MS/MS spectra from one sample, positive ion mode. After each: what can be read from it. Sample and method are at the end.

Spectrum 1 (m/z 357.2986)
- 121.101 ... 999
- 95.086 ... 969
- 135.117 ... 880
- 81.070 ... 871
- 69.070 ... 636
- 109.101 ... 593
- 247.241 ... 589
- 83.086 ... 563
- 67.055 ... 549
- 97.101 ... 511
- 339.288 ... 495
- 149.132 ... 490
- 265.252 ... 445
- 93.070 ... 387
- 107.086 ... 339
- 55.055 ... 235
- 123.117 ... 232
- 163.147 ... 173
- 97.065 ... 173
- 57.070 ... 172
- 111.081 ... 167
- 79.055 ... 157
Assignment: Composition C21H41O4+; not identified further. Confidence 1.00. RT 11.2 min.
Fragment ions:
55.055 C4H7+
57.070 C4H9+
67.055 C5H7+
69.070 C5H9+
79.055 C6H7+
81.070 C6H9+
83.086 C6H11+
93.070 C7H9+
95.086 C7H11+
97.065 C6H9O+
97.101 C7H13+
107.086 C8H11+
109.101 C8H13+
111.081 C7H11O+
121.101 C9H13+
123.117 C9H15+
135.117 C10H15+
149.132 C11H17+
163.147 C12H19+
247.241 C18H31+
265.252 C18H33O+ (loss of C3H8O3)
339.288 C21H39O3+ (loss of H2O)

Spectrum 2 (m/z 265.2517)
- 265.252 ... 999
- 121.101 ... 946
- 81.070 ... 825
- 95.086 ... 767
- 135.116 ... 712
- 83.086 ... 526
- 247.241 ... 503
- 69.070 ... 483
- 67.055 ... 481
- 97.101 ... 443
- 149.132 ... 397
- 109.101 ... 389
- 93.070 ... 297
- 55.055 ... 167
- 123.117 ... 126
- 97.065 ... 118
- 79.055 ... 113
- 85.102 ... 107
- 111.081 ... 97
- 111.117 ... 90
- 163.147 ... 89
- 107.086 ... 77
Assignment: Composition C18H33O+; not identified further. Class: Fatty Acyls. Confidence 1.00. RT 11.2 min.
Fragment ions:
55.055 C4H7+
67.055 C5H7+
69.070 C5H9+
79.055 C6H7+
81.070 C6H9+
83.086 C6H11+
85.102 C6H13+
93.070 C7H9+
95.086 C7H11+
97.065 C6H9O+
97.101 C7H13+
107.086 C8H11+
109.101 C8H13+
111.081 C7H11O+
111.117 C8H15+
121.101 C9H13+
123.117 C9H15+
135.116 C10H15+
149.132 C11H17+
163.147 C12H19+
247.241 C18H31+ (loss of H2O)
265.252 C18H33O+ precursor

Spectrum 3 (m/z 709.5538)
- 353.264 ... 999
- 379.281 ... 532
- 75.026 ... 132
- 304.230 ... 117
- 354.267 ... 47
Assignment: Unknown. RT 11.2 min.

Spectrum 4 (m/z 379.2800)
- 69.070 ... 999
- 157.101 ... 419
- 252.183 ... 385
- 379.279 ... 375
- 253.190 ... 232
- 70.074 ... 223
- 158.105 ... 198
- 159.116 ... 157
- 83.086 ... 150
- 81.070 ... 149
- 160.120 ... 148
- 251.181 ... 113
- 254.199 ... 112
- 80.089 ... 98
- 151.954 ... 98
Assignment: Lipid MG 18:1 (C21H40O4, [M+Na]+); chains and positions are not fixed. This ion alone may not settle the call. Confidence 0.91. RT 11.3 min.
Fragment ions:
69.070 C5H9+
81.070 C6H9+
83.086 C6H11+
157.101 C12H13+
159.116 C12H15+
379.279 C21H40NaO4+ precursor

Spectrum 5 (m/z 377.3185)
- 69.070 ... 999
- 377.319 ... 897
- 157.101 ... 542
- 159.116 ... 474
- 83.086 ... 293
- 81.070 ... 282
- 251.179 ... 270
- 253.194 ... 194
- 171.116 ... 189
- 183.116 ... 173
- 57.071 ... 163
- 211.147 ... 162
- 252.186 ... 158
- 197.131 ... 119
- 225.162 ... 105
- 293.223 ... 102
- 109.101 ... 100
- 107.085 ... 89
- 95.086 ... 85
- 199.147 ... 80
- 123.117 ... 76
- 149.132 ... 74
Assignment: Composition C28H41+; not identified further. Confidence 0.99. RT 11.3 min.
Fragment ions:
57.071 C4H9+
69.070 C5H9+
81.070 C6H9+
83.086 C6H11+
95.086 C7H11+
107.085 C8H11+
109.101 C8H13+
123.117 C9H15+
149.132 C11H17+
157.101 C12H13+
159.116 C12H15+
171.116 C13H15+
183.116 C14H15+
197.131 C15H17+
199.147 C15H19+
211.147 C16H19+
225.162 C17H21+
251.179 C19H23+
252.186 C19H24+•
253.194 C19H25+
377.319 C28H41+ precursor

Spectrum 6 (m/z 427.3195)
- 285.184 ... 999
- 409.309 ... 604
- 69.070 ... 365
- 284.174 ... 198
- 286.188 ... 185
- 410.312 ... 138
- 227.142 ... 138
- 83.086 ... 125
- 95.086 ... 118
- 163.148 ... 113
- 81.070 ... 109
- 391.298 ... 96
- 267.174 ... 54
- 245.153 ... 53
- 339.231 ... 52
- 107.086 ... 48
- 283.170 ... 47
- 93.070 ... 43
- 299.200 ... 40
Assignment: Composition C28H43O3+; not identified further. Class: Steroids and steroid derivatives. Confidence 1.00. RT 11.4 min.
Fragment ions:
69.070 C5H9+
81.070 C6H9+
83.086 C6H11+
93.070 C7H9+
95.086 C7H11+
107.086 C8H11+
163.148 C12H19+
227.142 C16H19O+
245.153 C16H21O2+
267.174 C19H23O+
283.170 C19H23O2+
285.184 C19H25O2+
299.200 C20H27O2+
339.231 C23H31O2+ (loss of C5H12O)
391.298 C28H39O+ (loss of 2 H2O)
409.309 C28H41O2+ (loss of H2O)

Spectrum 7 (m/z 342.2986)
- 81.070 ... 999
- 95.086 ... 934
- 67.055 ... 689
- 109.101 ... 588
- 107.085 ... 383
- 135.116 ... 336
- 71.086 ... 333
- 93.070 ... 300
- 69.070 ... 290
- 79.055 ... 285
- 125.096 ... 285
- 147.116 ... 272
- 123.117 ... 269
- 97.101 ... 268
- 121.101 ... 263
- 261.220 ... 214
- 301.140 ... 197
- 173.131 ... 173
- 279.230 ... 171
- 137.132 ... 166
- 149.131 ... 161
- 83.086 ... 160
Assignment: C20H40NO3+; most likely C20H36O3 as [M+NH4]+. No structure assigned. Confidence 0.96. RT 11.5 min.
Fragment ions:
67.055 C5H7+
69.070 C5H9+
71.086 C5H11+
79.055 C6H7+
81.070 C6H9+
83.086 C6H11+
93.070 C7H9+
95.086 C7H11+
97.101 C7H13+
107.085 C8H11+
109.101 C8H13+
121.101 C9H13+
123.117 C9H15+
125.096 C8H13O+
135.116 C10H15+
137.132 C10H17+
147.116 C11H15+
173.131 C13H17+
261.220 C18H29O+ (loss of C2H11NO2)
279.230 C18H31O2+ (loss of C2H9NO)

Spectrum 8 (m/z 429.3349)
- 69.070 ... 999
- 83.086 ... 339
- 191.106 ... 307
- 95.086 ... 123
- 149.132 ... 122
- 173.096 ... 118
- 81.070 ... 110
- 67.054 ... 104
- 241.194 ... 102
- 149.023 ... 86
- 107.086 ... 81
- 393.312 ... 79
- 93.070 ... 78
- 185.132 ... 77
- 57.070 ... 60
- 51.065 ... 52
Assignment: Composition C28H45O3+; not identified further. Confidence 1.00. RT 11.6 min.
Fragment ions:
57.070 C4H9+
67.054 C5H7+
69.070 C5H9+
81.070 C6H9+
83.086 C6H11+
93.070 C7H9+
95.086 C7H11+
107.086 C8H11+
149.023 C8H5O3+
149.132 C11H17+
173.096 C12H13O+
185.132 C14H17+
191.106 C12H15O2+
241.194 C18H25+

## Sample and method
Listed for the study as a whole: Bacteria, Fungi
Acquired on: Q Exactive Plus
Setting: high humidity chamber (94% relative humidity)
Material: building material coupon swab
Title: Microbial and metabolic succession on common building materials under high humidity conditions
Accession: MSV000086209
